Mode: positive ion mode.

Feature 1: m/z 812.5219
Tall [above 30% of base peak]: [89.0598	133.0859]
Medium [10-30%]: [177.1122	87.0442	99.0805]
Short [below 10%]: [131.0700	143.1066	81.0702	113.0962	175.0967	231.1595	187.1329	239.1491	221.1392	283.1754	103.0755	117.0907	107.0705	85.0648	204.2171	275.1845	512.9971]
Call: C36H78NO18+; most likely C36H74O18 as [M+NH4]+. No structure assigned. Class: Organooxygen compounds. Confidence 0.91. Elutes at 359 s.
Candidates for C36H74O18 [M+NH4]+, with the chance of each: CCC(COCCOCCOCCOCCOCCO)(COCCOCCOCCOCCOCCO)COCCOCCOCCOCCOCCO (0.30); CCC(COCCOCCOCCOCCO)(COCCOCCOCCOCCO)COCCOCCOCCOCCOCCOCCOCCO (in silico) (0.05); CCC(CO)(COCCOCCOCCOCCOCCOCCOCCO)COCCOCCOCCOCCOCCOCCOCCOCCO (in silico) (0.04); something else (0.61)
Peaks: 81.0702 C6H9+; 87.0442 C4H7O2+; 89.0598 C4H9O2+; 99.0805 C6H11O+; 113.0962 C7H13O+; 131.0700 C6H11O3+; 133.0859 C6H13O3+; 143.1066 C8H15O2+; 177.1122 C8H17O4+

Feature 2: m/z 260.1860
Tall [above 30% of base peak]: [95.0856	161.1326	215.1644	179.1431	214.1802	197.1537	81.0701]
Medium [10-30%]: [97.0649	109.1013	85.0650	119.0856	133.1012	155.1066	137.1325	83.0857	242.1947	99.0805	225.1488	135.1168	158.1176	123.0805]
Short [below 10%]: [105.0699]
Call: The ion is C13H26NO4+. Confidence 0.99. Elutes at 361 s.
Peaks: 81.0701 C6H9+; 83.0857 C6H11+; 85.0650 C5H9O+; 95.0856 C7H11+; 97.0649 C6H9O+; 99.0805 C6H11O+; 105.0699 C8H9+; 109.1013 C8H13+; 119.0856 C9H11+; 123.0805 C8H11O+; 133.1012 C10H13+; 135.1168 C10H15+; 137.1325 C10H17+; 155.1066 C9H15O2+; 158.1176 C8H16NO2+; 161.1326 C12H17+ loss of CH9NO4; 179.1431 C12H19O+ loss of CH7NO3; 197.1537 C12H21O2+ loss of CH5NO2; 214.1802 C12H24NO2+ loss of CH2O2; 215.1644 C12H23O3+ loss of CH3NO; 225.1488 C13H21O3+ loss of H2O + NH3

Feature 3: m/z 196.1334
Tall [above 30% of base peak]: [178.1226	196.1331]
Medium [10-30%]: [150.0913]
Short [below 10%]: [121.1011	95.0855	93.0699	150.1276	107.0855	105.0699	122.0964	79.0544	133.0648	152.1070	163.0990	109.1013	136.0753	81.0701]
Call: Level 3: related to the [M+H]+ ion of 2-(4-Hydroxy-3-morpholinyl)-2-cyclohexen-1-one, O=C1CCC=CC1C1COCCN1O, with +CH2 -O (-1.9793 Da). (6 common, 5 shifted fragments) Ion C11H18NO2+, neutral C11H17NO2. Treat the relationship as a lead only. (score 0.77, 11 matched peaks). Elutes at 362 s.
Peaks: 79.0544 C6H7+; 81.0701 C6H9+; 93.0699 C7H9+; 95.0855 C7H11+; 105.0699 C8H9+ loss of C3H9NO2; 107.0855 C8H11+ loss of C3H7NO2; 121.1011 C9H13+ loss of C2H5NO2; 122.0964 C8H12N+ loss of C3H6O2; 133.0648 C9H9O+ loss of C2H9NO; 150.0913 C9H12NO+ loss of C2H6O; 150.1276 C10H16N+ loss of CH2O2; 152.1070 C9H14NO+ loss of C2H4O; 178.1226 C11H16NO+ loss of H2O; 196.1331 C11H18NO2+ precursor

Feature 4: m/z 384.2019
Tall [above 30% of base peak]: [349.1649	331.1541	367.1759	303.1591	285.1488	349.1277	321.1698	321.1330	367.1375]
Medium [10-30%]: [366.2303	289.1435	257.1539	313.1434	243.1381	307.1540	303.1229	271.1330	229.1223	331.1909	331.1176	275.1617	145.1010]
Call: C19H30NO7+; most likely C19H26O7 as [M+NH4]+. No structure assigned. Confidence 0.98. Elutes at 362 s.
Peaks: 145.1010 C11H13+; 243.1381 C16H19O2+; 257.1539 C17H21O2+; 271.1330 C17H19O3+; 285.1488 C18H21O3+ loss of CH9NO4; 289.1435 C17H21O4+ loss of C2H9NO3; 303.1229 C17H19O5+ loss of C2H11NO2; 303.1591 C18H23O4+ loss of CH7NO3; 307.1540 C17H23O5+ loss of C2H7NO2; 313.1434 C19H21O4+ loss of H9NO3; 321.1330 C17H21O6+ loss of C2H9NO; 321.1698 C18H25O5+ loss of CH5NO2; 331.1541 C19H23O5+ loss of 2 H2O + NH3; 349.1649 C19H25O6+ loss of H2O + NH3; 367.1759 C19H27O7+ loss of NH3

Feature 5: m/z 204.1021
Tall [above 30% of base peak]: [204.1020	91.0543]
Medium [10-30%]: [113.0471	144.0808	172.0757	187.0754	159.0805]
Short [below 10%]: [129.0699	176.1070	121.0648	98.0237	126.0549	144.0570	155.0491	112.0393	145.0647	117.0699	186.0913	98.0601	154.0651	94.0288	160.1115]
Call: The ion is C12H14NO2+. Confidence 1.00. Elutes at 358 s.
Peaks: 91.0543 C7H7+; 98.0237 C4H4NO2+; 98.0601 C5H8NO+; 112.0393 C5H6NO2+ loss of C7H8; 117.0699 C9H9+ loss of C3H5NO2; 121.0648 C8H9O+ loss of C4H5NO; 126.0549 C6H8NO2+ loss of C6H6; 129.0699 C10H9+ loss of C2H5NO2; 144.0570 C10H8O+•; 144.0808 C10H10N+ loss of C2H4O2; 145.0647 C10H9O+ loss of C2H5NO; 154.0651 C11H8N+ loss of CH6O2; 155.0491 C11H7O+ loss of CH7NO; 159.0805 C11H11O+ loss of CH3NO; 172.0757 C11H10NO+ loss of CH4O; 176.1070 C11H14NO+ loss of CO; 186.0913 C12H12NO+ loss of H2O; 187.0754 C12H11O2+ loss of NH3; 204.1020 C12H14NO2+ precursor

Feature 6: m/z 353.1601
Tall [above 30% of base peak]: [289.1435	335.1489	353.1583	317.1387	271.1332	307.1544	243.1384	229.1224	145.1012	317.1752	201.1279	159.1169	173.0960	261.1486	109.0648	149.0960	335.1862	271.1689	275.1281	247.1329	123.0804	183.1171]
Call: C18H25O7+; most likely C18H24O7 as [M+H]+. No structure assigned. Confidence 0.84. Elutes at 362 s.
Peaks: 109.0648 C7H9O+; 123.0804 C8H11O+; 145.1012 C11H13+; 149.0960 C10H13O+; 159.1169 C12H15+; 173.0960 C12H13O+; 183.1171 C14H15+; 201.1279 C14H17O+; 229.1224 C15H17O2+; 243.1384 C16H19O2+; 247.1329 C15H19O3+; 261.1486 C16H21O3+ loss of C2H4O4; 271.1332 C17H19O3+ loss of CH6O4; 275.1281 C16H19O4+ loss of C2H6O3; 289.1435 C17H21O4+ loss of CH2O2 + H2O; 307.1544 C17H23O5+ loss of CH2O2; 317.1387 C18H21O5+ loss of 2 H2O; 335.1489 C18H23O6+ loss of H2O; 353.1583 C18H25O7+ precursor

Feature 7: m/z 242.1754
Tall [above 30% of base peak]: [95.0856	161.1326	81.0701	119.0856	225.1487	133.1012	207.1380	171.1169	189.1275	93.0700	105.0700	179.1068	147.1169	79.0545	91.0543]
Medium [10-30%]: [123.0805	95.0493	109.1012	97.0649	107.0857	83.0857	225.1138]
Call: The ion is C13H24NO3+. Confidence 0.99. Elutes at 355 s.
Peaks: 79.0545 C6H7+; 81.0701 C6H9+; 83.0857 C6H11+; 91.0543 C7H7+; 93.0700 C7H9+; 95.0493 C6H7O+; 95.0856 C7H11+; 97.0649 C6H9O+; 105.0700 C8H9+; 107.0857 C8H11+; 109.1012 C8H13+; 119.0856 C9H11+; 123.0805 C8H11O+; 133.1012 C10H13+; 147.1169 C11H15+ loss of C2H9NO3; 161.1326 C12H17+ loss of CH7NO3; 171.1169 C13H15+ loss of H9NO3; 179.1068 C11H15O2+ loss of C2H9NO; 189.1275 C13H17O+ loss of 2 H2O + NH3; 207.1380 C13H19O2+ loss of H2O + NH3; 225.1487 C13H21O3+ loss of NH3

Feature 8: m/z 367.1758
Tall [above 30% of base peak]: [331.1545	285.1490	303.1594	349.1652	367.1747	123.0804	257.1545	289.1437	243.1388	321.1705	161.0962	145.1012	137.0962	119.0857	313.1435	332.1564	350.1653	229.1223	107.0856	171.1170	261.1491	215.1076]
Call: C19H27O7+; most likely C19H26O7 as [M+H]+. No structure assigned. Confidence 0.95. Elutes at 366 s.
Peaks: 107.0856 C8H11+; 119.0857 C9H11+; 123.0804 C8H11O+; 137.0962 C9H13O+; 145.1012 C11H13+; 161.0962 C11H13O+; 171.1170 C13H15+; 215.1076 C14H15O2+; 229.1223 C15H17O2+; 243.1388 C16H19O2+; 257.1545 C17H21O2+; 261.1491 C16H21O3+; 285.1490 C18H21O3+ loss of CH6O4; 289.1437 C17H21O4+ loss of C2H6O3; 303.1594 C18H23O4+ loss of CH2O2 + H2O; 313.1435 C19H21O4+ loss of 3 H2O; 321.1705 C18H25O5+ loss of CH2O2; 331.1545 C19H23O5+ loss of 2 H2O; 349.1652 C19H25O6+ loss of H2O; 367.1747 C19H27O7+ precursor

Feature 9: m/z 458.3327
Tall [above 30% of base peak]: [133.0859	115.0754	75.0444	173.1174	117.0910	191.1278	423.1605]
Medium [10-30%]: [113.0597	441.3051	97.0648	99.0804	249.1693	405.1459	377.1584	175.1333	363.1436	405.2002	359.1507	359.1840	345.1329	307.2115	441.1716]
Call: C21H48NO9+; most likely C21H44O9 as [M+NH4]+. No structure assigned. Confidence 0.97. Elutes at 358 s.
Peaks: 75.0444 C3H7O2+; 97.0648 C6H9O+; 99.0804 C6H11O+; 113.0597 C6H9O2+; 115.0754 C6H11O2+; 117.0910 C6H13O2+; 133.0859 C6H13O3+; 173.1174 C9H17O3+; 175.1333 C9H19O3+; 191.1278 C9H19O4+; 249.1693 C12H25O5+; 441.3051 C21H45O9+ loss of NH3

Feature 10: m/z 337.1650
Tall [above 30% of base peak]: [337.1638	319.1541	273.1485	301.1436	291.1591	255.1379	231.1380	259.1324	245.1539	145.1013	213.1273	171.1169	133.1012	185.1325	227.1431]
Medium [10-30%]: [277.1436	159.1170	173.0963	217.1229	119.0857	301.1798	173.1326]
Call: The ion is C18H25O6+. Confidence 1.00. Elutes at 356 s.
Peaks: 119.0857 C9H11+; 133.1012 C10H13+; 145.1013 C11H13+; 159.1170 C12H15+; 171.1169 C13H15+; 173.0963 C12H13O+; 173.1326 C13H17+; 185.1325 C14H17+; 213.1273 C15H17O+; 217.1229 C14H17O2+; 227.1431 C16H19O+; 231.1380 C15H19O2+; 245.1539 C16H21O2+ loss of C2H4O4; 255.1379 C17H19O2+ loss of CH6O4; 259.1324 C16H19O3+ loss of C2H6O3; 273.1485 C17H21O3+ loss of CH2O2 + H2O; 277.1436 C16H21O4+ loss of C2H4O2; 291.1591 C17H23O4+ loss of CH2O2; 301.1436 C18H21O4+ loss of 2 H2O; 319.1541 C18H23O5+ loss of H2O; 337.1638 C18H25O6+ precursor

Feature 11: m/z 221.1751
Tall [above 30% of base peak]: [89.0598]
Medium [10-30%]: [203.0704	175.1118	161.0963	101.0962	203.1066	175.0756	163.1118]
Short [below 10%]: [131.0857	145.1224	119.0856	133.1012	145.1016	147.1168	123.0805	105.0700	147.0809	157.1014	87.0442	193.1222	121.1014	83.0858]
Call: C11H25O4+; most likely C11H24O4 as [M+H]+. No structure assigned. Class: Organooxygen compounds. Confidence 0.95. Elutes at 363 s.
Peaks: 83.0858 C6H11+; 87.0442 C4H7O2+; 89.0598 C4H9O2+; 101.0962 C6H13O+; 105.0700 C8H9+; 119.0856 C9H11+; 121.1014 C9H13+; 123.0805 C8H11O+ loss of C3H14O3; 133.1012 C10H13+ loss of CH12O4; 145.1224 C8H17O2+ loss of C3H8O2

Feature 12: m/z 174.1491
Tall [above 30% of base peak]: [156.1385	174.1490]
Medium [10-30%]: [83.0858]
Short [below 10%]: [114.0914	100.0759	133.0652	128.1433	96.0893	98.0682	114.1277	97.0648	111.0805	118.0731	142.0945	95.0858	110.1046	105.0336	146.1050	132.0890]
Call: C9H20NO2+; most likely C9H19NO2 as [M+H]+. No structure assigned. Confidence 0.96. Elutes at 365 s.
Candidates for C9H19NO2 [M+H]+, with the chance of each: 6-(propylamino)hexanoic acid, CCCNCCCCCC(=O)O (0.17); something else (0.83)
Peaks: 83.0858 C6H11+ loss of C3H9NO2; 100.0759 C5H10NO+ loss of C4H10O; 114.0914 C6H12NO+ loss of C3H8O; 128.1433 C8H18N+ loss of CH2O2; 156.1385 C9H18NO+ loss of H2O; 174.1490 C9H20NO2+ precursor

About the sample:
Source given for the study: environmental samples
Instrument: Q Exactive
Preparation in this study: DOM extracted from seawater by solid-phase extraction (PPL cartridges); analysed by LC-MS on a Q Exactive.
Sample: method: Q Exactive LC-MS; setting: coral reef; material: coral reef seawater dissolved organic matter; extract: solid-phase extraction (PPL)
Data set: DOM - Curacao Coral Reef
MassIVE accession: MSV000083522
